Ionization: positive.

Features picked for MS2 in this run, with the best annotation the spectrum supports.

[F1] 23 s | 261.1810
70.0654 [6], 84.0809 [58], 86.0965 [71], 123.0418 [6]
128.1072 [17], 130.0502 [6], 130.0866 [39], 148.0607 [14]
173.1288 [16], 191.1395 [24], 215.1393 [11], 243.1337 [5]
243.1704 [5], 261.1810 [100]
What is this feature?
Ion C12H25N2O4+, likely [M+H]+ of C12H24N2O4; structure open. Class: Carboxylic acids and derivatives.
Peaks: 70.0654 = C4H8N+ | 84.0809 = C5H10N+ | 86.0965 = C5H12N+ | 128.1072 = C7H14NO+ | 130.0502 = C5H8NO3+ | 130.0866 = C6H12NO2+ | 148.0607 = C5H10NO4+ | 173.1288 = C8H17N2O2+ (C4H8O2 lost) | 191.1395 = C8H19N2O3+ (C4H6O lost) | 215.1393 = C10H19N2O3+ (C2H6O lost) | 243.1704 = C12H23N2O3+ (H2O lost) | 261.1810 = precursor

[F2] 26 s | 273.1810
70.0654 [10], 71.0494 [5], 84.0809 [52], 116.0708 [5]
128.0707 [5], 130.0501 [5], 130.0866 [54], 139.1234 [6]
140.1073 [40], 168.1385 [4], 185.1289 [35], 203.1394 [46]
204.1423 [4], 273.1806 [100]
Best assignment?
Ion C13H25N2O4+, likely [M+H]+ of C13H24N2O4; structure open. Class: Carboxylic acids and derivatives.
Peaks: 70.0654 = C4H8N+ | 71.0494 = C4H7O+ | 84.0809 = C5H10N+ | 116.0708 = C5H10NO2+ | 128.0707 = C6H10NO2+ | 130.0501 = C5H8NO3+ | 130.0866 = C6H12NO2+ | 139.1234 = C8H15N2+ | 140.1073 = C8H14NO+ | 168.1385 = C10H18NO+ | 185.1289 = C9H17N2O2+ (C4H8O2 lost) | 203.1394 = C9H19N2O3+ (C4H6O lost) | 273.1806 = precursor
Candidates for C13H24N2O4 [M+H]+, with the chance of each: 12% CCCC(=O)NC(CCCCNC(=O)CC)C(=O)O (in silico) | 7% CCCC(=O)NCCCCC(NC(=O)CC)C(=O)O (in silico) | 81% not listed

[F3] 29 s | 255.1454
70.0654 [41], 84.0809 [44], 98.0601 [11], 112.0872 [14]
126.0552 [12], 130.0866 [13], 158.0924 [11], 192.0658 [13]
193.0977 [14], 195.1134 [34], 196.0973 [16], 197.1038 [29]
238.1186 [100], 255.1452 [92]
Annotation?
Ion C11H19N4O3+, likely [M+H]+ of C11H18N4O3; structure open.
Peaks: 70.0654 = C4H8N+ | 84.0809 = C5H10N+ | 98.0601 = C5H8NO+ | 112.0872 = C5H10N3+ | 126.0552 = C6H8NO2+ | 130.0866 = C6H12NO2+ | 158.0924 = C6H12N3O2+ (C5H7NO lost) | 193.0977 = C10H13N2O2+ (CH6N2O lost) | 195.1134 = C10H15N2O2+ (CH4N2O lost) | 196.0973 = C10H14NO3+ (CH5N3 lost) | 197.1038 = C8H13N4O2+ (C3H6O lost) | 238.1186 = C11H16N3O3+ (NH3 lost) | 255.1452 = precursor

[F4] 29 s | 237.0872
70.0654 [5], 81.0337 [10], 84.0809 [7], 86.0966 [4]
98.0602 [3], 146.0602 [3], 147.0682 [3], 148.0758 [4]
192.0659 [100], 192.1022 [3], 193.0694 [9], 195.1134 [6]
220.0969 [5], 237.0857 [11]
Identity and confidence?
Ion C11H13N2O4+, likely [M+H]+ of C11H12N2O4; structure open.
Peaks: 70.0654 = C4H8N+ | 81.0337 = C5H5O+ | 84.0809 = C5H10N+ | 192.0659 = C10H10NO3+ (CH3NO lost) | 237.0857 = precursor

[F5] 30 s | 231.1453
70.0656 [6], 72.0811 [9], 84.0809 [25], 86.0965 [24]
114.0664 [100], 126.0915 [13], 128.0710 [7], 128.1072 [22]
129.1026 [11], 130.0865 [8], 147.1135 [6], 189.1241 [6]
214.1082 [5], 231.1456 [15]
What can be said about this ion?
Ion C9H19N4O3+, likely [M+H]+ of C9H18N4O3; structure open. Class: Carboxylic acids and derivatives.
Peaks: 70.0656 = C4H8N+ | 72.0811 = C4H10N+ | 84.0809 = C5H10N+ | 86.0965 = C5H12N+ | 114.0664 = C4H8N3O+ | 126.0915 = C7H12NO+ | 128.0710 = C6H10NO2+ | 128.1072 = C7H14NO+ | 129.1026 = C6H13N2O+ | 130.0865 = C6H12NO2+ | 147.1135 = C6H15N2O2+ (C3H4N2O lost) | 189.1241 = C8H17N2O3+ (CH2N2 lost) | 231.1456 = precursor
Candidates for C9H18N4O3 [M+H]+, with the chance of each: 19% CC(C)C(NC(=O)CN(C)C(=N)N)C(=O)O | 5% CC(NC(=N)N)C(=O)NC(C(=O)O)C(C)C (in silico) | 76% not listed

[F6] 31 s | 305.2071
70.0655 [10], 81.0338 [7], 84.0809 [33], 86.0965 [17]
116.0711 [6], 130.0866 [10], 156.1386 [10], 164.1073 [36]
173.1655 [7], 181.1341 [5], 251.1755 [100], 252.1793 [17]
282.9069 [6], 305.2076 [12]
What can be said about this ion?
Best formula C14H28N2O5 as [M+H]+; not identified further.
Peaks: 70.0655 = C4H8N+ | 81.0338 = C5H5O+ | 84.0809 = C5H10N+ | 86.0965 = C5H12N+ | 116.0711 = C5H10NO2+ | 130.0866 = C6H12NO2+ | 156.1386 = C9H18NO+ | 164.1073 = C10H14NO+ | 173.1655 = C9H21N2O+ | 251.1755 = C14H23N2O2+ (3 H2O lost) | 305.2076 = precursor

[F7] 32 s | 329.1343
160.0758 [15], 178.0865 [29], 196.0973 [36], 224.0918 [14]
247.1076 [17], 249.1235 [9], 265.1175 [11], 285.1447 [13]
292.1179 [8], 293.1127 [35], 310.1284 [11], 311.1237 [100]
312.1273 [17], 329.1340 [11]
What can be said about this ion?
Ion C14H21N2O7+, likely [M+H]+ of C14H20N2O7; structure open.
Peaks: 160.0758 = C10H10NO+ | 178.0865 = C10H12NO2+ | 196.0973 = C10H14NO3+ | 224.0918 = C11H14NO4+ | 247.1076 = C13H15N2O3+ (CH6O4 lost) | 249.1235 = C13H17N2O3+ (CH4O4 lost) | 285.1447 = C13H21N2O5+ (CO2 lost) | 293.1127 = C14H17N2O5+ (2 H2O lost) | 311.1237 = C14H19N2O6+ (H2O lost) | 329.1340 = precursor

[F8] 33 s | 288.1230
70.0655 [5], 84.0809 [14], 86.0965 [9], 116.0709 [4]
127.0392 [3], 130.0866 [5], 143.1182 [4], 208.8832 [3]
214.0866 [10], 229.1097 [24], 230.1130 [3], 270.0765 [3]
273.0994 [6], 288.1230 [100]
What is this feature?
Ion formula probably C16H18NO4+.
Peaks: 70.0655 = C4H8N+ | 84.0809 = C5H10N+ | 86.0965 = C5H12N+ | 116.0709 = C5H10NO2+ | 127.0392 = C6H7O3+ | 130.0866 = C6H12NO2+ | 214.0866 = C13H12NO2+ (C3H6O2 lost) | 229.1097 = C14H15NO2+• | 273.0994 = C15H15NO4+• | 288.1230 = precursor

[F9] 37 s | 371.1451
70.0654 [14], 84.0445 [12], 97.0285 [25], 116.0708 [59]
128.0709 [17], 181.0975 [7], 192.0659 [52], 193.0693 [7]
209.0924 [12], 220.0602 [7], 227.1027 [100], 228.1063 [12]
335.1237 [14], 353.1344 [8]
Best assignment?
Composition C16H23N2O8+; not identified further. Class: Carboxylic acids and derivatives.
Peaks: 70.0654 = C4H8N+ | 84.0445 = C4H6NO+ | 97.0285 = C5H5O2+ | 116.0708 = C5H10NO2+ | 128.0709 = C6H10NO2+ | 181.0975 = C9H13N2O2+ | 192.0659 = C10H10NO3+ | 209.0924 = C10H13N2O3+ | 220.0602 = C11H10NO4+ | 227.1027 = C10H15N2O4+ | 335.1237 = C16H19N2O6+ (2 H2O lost) | 353.1344 = C16H21N2O7+ (H2O lost)

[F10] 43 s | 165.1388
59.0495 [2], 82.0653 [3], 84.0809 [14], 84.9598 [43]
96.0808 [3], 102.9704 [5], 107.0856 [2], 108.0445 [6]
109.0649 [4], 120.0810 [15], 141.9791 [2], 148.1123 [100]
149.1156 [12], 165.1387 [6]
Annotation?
Composition C10H17N2+; not identified further.
Peaks: 84.0809 = C5H10N+ (C5H7N lost) | 120.0810 = C8H10N+ (C2H7N lost) | 148.1123 = C10H14N+ (NH3 lost) | 165.1387 = precursor
Candidates for C10H16N2 [M+H]+, with the chance of each: 14% 2-(1-methylpyrrol-2-yl)piperidine, Cn1cccc1C1CCCCN1 | 86% not listed

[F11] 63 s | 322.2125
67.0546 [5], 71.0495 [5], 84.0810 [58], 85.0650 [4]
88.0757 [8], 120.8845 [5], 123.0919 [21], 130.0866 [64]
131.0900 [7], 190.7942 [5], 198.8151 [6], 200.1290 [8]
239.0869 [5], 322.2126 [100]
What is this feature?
Ion formula probably C17H28N3O3+.
Peaks: 67.0546 = C5H7+ | 71.0495 = C4H7O+ | 84.0810 = C5H10N+ | 85.0650 = C5H9O+ | 88.0757 = C4H10NO+ | 123.0919 = C7H11N2+ | 130.0866 = C6H12NO2+ | 200.1290 = C10H18NO3+ | 322.2126 = precursor

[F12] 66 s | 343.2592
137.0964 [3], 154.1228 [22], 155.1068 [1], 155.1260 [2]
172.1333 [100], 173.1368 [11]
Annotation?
Composition C18H35N2O4+; not identified further. Class: Carboxylic acids and derivatives.
Peaks: 154.1228 = C9H16NO+ | 172.1333 = C9H18NO2+

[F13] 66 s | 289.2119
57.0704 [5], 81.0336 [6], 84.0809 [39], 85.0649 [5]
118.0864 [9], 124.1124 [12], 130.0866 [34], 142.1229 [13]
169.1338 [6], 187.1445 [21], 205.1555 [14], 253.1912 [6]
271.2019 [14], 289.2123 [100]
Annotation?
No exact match. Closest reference: a known compound, CC(=O)NC(CCCCNC(C)CO)C(=O)O ([M+H]+ 247.1652), shifted by +42.0470 (+C3H6). Formula C14H28N2O4, [M+H]+. Treat the relationship as a lead only.
Peaks: 84.0809 = C5H10N+ | 124.1124 = C8H14N+ | 130.0866 = C6H12NO2+ | 142.1229 = C8H16NO+ | 169.1338 = C9H17N2O+ | 187.1445 = C9H19N2O2+ | 205.1555 = C9H21N2O3+ (C5H8O lost) | 253.1912 = C14H25N2O2+ (2 H2O lost) | 271.2019 = C14H27N2O3+ (H2O lost) | 289.2123 = precursor

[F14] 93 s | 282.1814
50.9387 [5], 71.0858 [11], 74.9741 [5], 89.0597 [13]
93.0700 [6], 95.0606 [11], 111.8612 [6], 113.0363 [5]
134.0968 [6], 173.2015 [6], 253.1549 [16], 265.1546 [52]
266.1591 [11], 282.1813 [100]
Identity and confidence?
Ion C14H24N3O3+, likely [M+H]+ of C14H23N3O3; structure open.
Peaks: 71.0858 = C5H11+ | 93.0700 = C7H9+ | 95.0606 = C5H7N2+ | 134.0968 = C9H12N+ | 253.1549 = C13H21N2O3+ (CH3N lost) | 265.1546 = C14H21N2O3+ (NH3 lost) | 282.1813 = precursor
Candidates for C14H23N3O3 [M+H]+, with the chance of each: 11% NC(=O)C(CC1CC1)C(CC1CCCNC1=O)C(N)=O | 89% not listed

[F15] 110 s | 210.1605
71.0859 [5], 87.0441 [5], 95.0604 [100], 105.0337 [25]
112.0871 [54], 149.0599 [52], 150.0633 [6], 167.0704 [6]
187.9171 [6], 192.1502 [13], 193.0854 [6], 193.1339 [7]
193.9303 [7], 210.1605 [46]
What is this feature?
Ion C11H20N3O+, likely [M+H]+ of C11H19N3O; structure open. Class: Fatty Acyls.
Peaks: 71.0859 = C5H11+ | 95.0604 = C5H7N2+ | 105.0337 = C7H5O+ | 112.0871 = C5H10N3+ (C6H10O lost) | 192.1502 = C11H18N3+ (H2O lost) | 193.1339 = C11H17N2O+ (NH3 lost) | 210.1605 = precursor

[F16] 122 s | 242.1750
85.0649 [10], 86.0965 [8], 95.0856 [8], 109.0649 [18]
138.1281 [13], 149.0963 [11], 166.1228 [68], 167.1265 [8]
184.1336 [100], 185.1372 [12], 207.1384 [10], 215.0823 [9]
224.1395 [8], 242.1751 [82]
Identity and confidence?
Ion C13H24NO3+, likely [M+H]+ of C13H23NO3; structure open.
Peaks: 85.0649 = C5H9O+ | 86.0965 = C5H12N+ | 95.0856 = C7H11+ | 109.0649 = C7H9O+ | 138.1281 = C9H16N+ | 149.0963 = C10H13O+ (C3H11NO2 lost) | 166.1228 = C10H16NO+ (C3H8O2 lost) | 184.1336 = C10H18NO2+ (C3H6O lost) | 207.1384 = C13H19O2+ (H2O + NH3 lost) | 242.1751 = precursor

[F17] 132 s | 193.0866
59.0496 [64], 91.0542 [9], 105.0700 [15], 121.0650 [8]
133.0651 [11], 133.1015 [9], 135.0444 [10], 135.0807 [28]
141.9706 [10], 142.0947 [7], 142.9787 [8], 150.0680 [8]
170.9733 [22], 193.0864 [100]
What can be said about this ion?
Composition C11H13O3+; not identified further.
Peaks: 59.0496 = C3H7O+ | 91.0542 = C7H7+ | 105.0700 = C8H9+ (C3H4O3 lost) | 121.0650 = C8H9O+ (C3H4O2 lost) | 133.0651 = C9H9O+ (C2H4O2 lost) | 135.0444 = C8H7O2+ (C3H6O lost) | 135.0807 = C9H11O+ (C2H2O2 lost) | 150.0680 = C9H10O2+• | 193.0864 = precursor

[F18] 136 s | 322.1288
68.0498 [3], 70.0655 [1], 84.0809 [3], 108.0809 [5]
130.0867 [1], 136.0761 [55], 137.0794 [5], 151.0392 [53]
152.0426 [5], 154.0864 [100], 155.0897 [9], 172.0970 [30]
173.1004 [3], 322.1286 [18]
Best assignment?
Ion formula probably C16H20NO6+. Class: Benzene and substituted derivatives.
Peaks: 108.0809 = C7H10N+ | 136.0761 = C8H10NO+ | 151.0392 = C8H7O3+ | 154.0864 = C8H12NO2+ | 172.0970 = C8H14NO3+ | 322.1286 = precursor

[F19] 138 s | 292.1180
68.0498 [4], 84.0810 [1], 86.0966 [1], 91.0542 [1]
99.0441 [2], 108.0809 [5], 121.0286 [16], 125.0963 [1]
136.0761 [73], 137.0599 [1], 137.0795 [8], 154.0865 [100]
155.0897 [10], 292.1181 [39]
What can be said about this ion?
Composition C15H18NO5+; not identified further. Class: Benzene and substituted derivatives.
Peaks: 68.0498 = C4H6N+ | 108.0809 = C7H10N+ | 121.0286 = C7H5O2+ | 136.0761 = C8H10NO+ | 154.0865 = C8H12NO2+ | 292.1181 = precursor

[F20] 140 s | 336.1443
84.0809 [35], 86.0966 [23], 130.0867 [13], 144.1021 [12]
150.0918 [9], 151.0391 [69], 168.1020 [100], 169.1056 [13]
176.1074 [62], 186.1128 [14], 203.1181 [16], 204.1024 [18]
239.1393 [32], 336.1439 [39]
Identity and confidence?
Ion C17H22NO6+, likely [M+H]+ of C17H21NO6; structure open.
Peaks: 84.0809 = C5H10N+ | 86.0966 = C5H12N+ | 130.0867 = C6H12NO2+ | 144.1021 = C7H14NO2+ | 150.0918 = C9H12NO+ | 151.0391 = C8H7O3+ | 168.1020 = C9H14NO2+ | 176.1074 = C11H14NO+ | 186.1128 = C9H16NO3+ | 204.1024 = C12H14NO2+ | 336.1439 = precursor
Candidates for C17H21NO6 [M+H]+, with the chance of each: 13% COc1cc(C(=O)OC2CC3CCC(C2C(=O)O)N3C)ccc1O (in silico) | 87% not listed

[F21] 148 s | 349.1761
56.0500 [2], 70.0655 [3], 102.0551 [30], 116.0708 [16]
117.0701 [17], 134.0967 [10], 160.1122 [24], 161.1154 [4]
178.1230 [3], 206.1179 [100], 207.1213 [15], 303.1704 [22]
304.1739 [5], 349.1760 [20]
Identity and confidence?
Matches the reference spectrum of Enalaprilat. Formula C18H24N2O5, ion [M+H]+, structure N1(C(=O)C(C)NC(CCc2ccccc2)C(=O)O)CCCC1C(=O)O. The spectrum does not separate it from CC(NC(CCc1ccccc1)C(=O)O)C(=O)C1CCCN1C(=O)O. Class: Carboxylic acids and derivatives.
Peaks: 102.0551 = C4H8NO2+ | 116.0708 = C5H10NO2+ | 117.0701 = C9H9+ | 134.0967 = C9H12N+ | 160.1122 = C11H14N+ | 178.1230 = C11H16NO+ | 206.1179 = C12H16NO2+ | 303.1704 = C17H23N2O3+ (CH2O2 lost) | 349.1760 = precursor

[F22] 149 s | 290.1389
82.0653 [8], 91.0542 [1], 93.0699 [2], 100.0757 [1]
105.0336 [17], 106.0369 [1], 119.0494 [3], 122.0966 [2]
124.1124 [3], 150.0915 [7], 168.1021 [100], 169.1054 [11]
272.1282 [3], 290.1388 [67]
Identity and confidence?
Level 2: Benzoylecgonine | C16H19NO4 | [M+H]+ | CN1C2CCC1C(C(=O)O)C(OC(=O)c1ccccc1)C2. Compound class: Benzenoids > Benzene and substituted derivatives.
Peaks: 82.0653 = C5H8N+ | 91.0542 = C7H7+ | 93.0699 = C7H9+ | 100.0757 = C5H10NO+ | 105.0336 = C7H5O+ benzoyl | 119.0494 = C8H7O+ | 122.0966 = C8H12N+ | 124.1124 = C8H14N+ | 150.0915 = C9H12NO+ | 168.1021 = C9H14NO2+ | 272.1282 = C16H18NO3+ (H2O lost) | 290.1388 = precursor

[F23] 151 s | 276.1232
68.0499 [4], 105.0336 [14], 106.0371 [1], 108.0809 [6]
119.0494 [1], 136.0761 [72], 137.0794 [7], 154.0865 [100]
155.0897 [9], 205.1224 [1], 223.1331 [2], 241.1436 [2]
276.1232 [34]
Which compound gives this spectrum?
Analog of Norcocaine (COC(=O)C1C2CCC(CC1OC(=O)c1ccccc1)N2); mass difference -14.0157, -CH2. So [M+H]+ of C15H17NO4. Likely change: one CH2 fewer (demethylated form or lower homolog).
Peaks: 68.0499 = C4H6N+ | 105.0336 = C7H5O+ | 108.0809 = C7H10N+ | 119.0494 = C8H7O+ | 136.0761 = C8H10NO+ | 154.0865 = C8H12NO2+ | 276.1232 = precursor

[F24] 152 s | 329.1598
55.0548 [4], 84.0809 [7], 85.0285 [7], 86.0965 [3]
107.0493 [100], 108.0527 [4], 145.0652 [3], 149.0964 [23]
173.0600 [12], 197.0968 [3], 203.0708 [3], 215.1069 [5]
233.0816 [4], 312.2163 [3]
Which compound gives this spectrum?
Ion C16H25O7+, likely [M+H]+ of C16H24O7; structure open.
Peaks: 85.0285 = C4H5O2+ | 107.0493 = C7H7O+ | 149.0964 = C10H13O+ | 173.0600 = C11H9O2+ | 215.1069 = C14H15O2+ | 233.0816 = C13H13O4+ (C3H12O3 lost)
Candidates for C16H24O7 [M+H]+, with the chance of each: 47% Rhododendrin, CC(CCc1ccc(O)cc1)OC1OC(CO)C(O)C(O)C1O | 10% CC(O)CCc1ccc(OC2OC(CO)C(O)C(O)C2O)cc1 | 43% not listed

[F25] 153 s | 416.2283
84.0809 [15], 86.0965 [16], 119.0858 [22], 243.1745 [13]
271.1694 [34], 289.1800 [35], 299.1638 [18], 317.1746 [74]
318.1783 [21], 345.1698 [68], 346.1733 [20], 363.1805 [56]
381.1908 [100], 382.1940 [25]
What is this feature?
Ion C20H34NO8+, likely [M+NH4]+ of C20H30O8; structure open. Class: Carboxylic acids and derivatives.
Peaks: 119.0858 = C9H11+ | 243.1745 = C17H23O+ | 271.1694 = C18H23O2+ | 289.1800 = C18H25O3+ | 299.1638 = C19H23O3+ | 317.1746 = C19H25O4+ (CH9NO4 lost) | 345.1698 = C20H25O5+ (H9NO3 lost) | 363.1805 = C20H27O6+ (2 H2O + NH3 lost) | 381.1908 = C20H29O7+ (H2O + NH3 lost)

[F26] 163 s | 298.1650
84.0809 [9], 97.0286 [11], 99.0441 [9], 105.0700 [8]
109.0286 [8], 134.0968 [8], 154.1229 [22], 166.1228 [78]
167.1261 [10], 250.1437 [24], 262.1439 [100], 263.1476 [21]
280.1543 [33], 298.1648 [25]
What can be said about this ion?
Composition C15H24NO5+; not identified further.
Peaks: 84.0809 = C5H10N+ | 97.0286 = C5H5O2+ | 99.0441 = C5H7O2+ | 105.0700 = C8H9+ | 109.0286 = C6H5O2+ | 134.0968 = C9H12N+ | 154.1229 = C9H16NO+ | 166.1228 = C10H16NO+ | 250.1437 = C14H20NO3+ (CH4O2 lost) | 262.1439 = C15H20NO3+ (2 H2O lost) | 280.1543 = C15H22NO4+ (H2O lost) | 298.1648 = precursor

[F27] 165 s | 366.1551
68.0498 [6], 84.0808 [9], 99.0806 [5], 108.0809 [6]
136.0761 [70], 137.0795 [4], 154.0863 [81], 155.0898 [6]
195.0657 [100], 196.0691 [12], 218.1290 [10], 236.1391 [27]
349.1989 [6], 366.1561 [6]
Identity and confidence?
Ion C18H24NO7+, likely [M+H]+ of C18H23NO7; structure open.
Peaks: 68.0498 = C4H6N+ | 84.0808 = C5H10N+ | 99.0806 = C6H11O+ | 108.0809 = C7H10N+ | 136.0761 = C8H10NO+ | 154.0863 = C8H12NO2+ | 195.0657 = C10H11O4+ | 366.1561 = precursor

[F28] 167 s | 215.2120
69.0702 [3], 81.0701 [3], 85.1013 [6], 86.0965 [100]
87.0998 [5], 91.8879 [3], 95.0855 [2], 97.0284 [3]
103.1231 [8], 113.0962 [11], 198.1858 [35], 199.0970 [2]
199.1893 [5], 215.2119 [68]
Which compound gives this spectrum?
Ion C12H27N2O+, likely [M+H]+ of C12H26N2O; structure open. Class: Carboximidic acids and derivatives.
Peaks: 85.1013 = C6H13+ | 86.0965 = C5H12N+ | 103.1231 = C5H15N2+ | 113.0962 = C7H13O+ | 198.1858 = C12H24NO+ (NH3 lost) | 215.2119 = precursor

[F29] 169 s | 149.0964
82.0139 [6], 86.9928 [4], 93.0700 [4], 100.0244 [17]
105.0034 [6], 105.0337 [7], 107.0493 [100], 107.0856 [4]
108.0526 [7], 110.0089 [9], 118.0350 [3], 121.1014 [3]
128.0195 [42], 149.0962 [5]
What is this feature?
Composition C10H13O+; not identified further.
Peaks: 93.0700 = C7H9+ (C3H4O lost) | 105.0337 = C7H5O+ (C3H8 lost) | 107.0493 = C7H7O+ (C3H6 lost) | 107.0856 = C8H11+ (C2H2O lost) | 149.0962 = precursor

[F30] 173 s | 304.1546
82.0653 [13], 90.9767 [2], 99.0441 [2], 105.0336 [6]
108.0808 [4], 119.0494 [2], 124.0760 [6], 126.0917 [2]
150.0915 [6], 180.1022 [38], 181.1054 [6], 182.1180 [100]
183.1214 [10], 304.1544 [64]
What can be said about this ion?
[M+H]+ of C17H21NO4. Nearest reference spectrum Cocaine, C(=O)(OC1CC2CCC(C1C(=O)OC)N2C)c1ccccc1; the fit is partial, so an isomer is as likely. (Benzenoids / Benzene and substituted derivatives).
Peaks: 82.0653 = C5H8N+ | 105.0336 = C7H5O+ | 108.0808 = C7H10N+ | 119.0494 = C8H7O+ | 150.0915 = C9H12NO+ | 182.1180 = C10H16NO2+ | 304.1544 = precursor

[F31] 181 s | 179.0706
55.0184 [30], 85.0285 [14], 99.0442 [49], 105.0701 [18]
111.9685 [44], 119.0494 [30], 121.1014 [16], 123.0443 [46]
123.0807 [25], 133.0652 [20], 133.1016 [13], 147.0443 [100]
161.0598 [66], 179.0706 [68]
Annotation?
Composition C10H11O3+; not identified further.
Peaks: 55.0184 = C3H3O+ | 85.0285 = C4H5O2+ (C6H6O lost) | 99.0442 = C5H7O2+ (C5H4O lost) | 105.0701 = C8H9+ (C2H2O3 lost) | 119.0494 = C8H7O+ (C2H4O2 lost) | 123.0443 = C7H7O2+ (C3H4O lost) | 123.0807 = C8H11O+ (C2O2 lost) | 133.0652 = C9H9O+ (CH2O2 lost) | 147.0443 = C9H7O2+ (CH4O lost) | 161.0598 = C10H9O2+ (H2O lost) | 179.0706 = precursor

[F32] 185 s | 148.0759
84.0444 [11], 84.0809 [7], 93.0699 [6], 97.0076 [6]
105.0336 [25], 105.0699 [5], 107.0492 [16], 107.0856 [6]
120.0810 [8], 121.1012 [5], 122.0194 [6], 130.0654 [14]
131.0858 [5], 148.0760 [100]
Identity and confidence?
Composition C9H10NO+; not identified further.
Peaks: 84.0444 = C4H6NO+ (C5H4 lost) | 93.0699 = C7H9+ (C2HNO lost) | 105.0336 = C7H5O+ (C2H5N lost) | 105.0699 = C8H9+ (HNCO lost) | 107.0492 = C7H7O+ (C2H3N lost) | 120.0810 = C8H10N+ (CO lost) | 130.0654 = C9H8N+ (H2O lost) | 148.0760 = precursor

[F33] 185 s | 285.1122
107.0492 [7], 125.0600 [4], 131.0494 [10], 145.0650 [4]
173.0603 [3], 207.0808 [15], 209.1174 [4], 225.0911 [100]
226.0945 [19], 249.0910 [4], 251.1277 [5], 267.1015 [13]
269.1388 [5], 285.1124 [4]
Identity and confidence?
Composition C17H17O4+; not identified further.
Peaks: 107.0492 = C7H7O+ | 125.0600 = C7H9O2+ | 131.0494 = C9H7O+ | 207.0808 = C15H11O+ (C2H6O3 lost) | 225.0911 = C15H13O2+ (C2H4O2 lost) | 267.1015 = C17H15O3+ (H2O lost) | 285.1124 = precursor
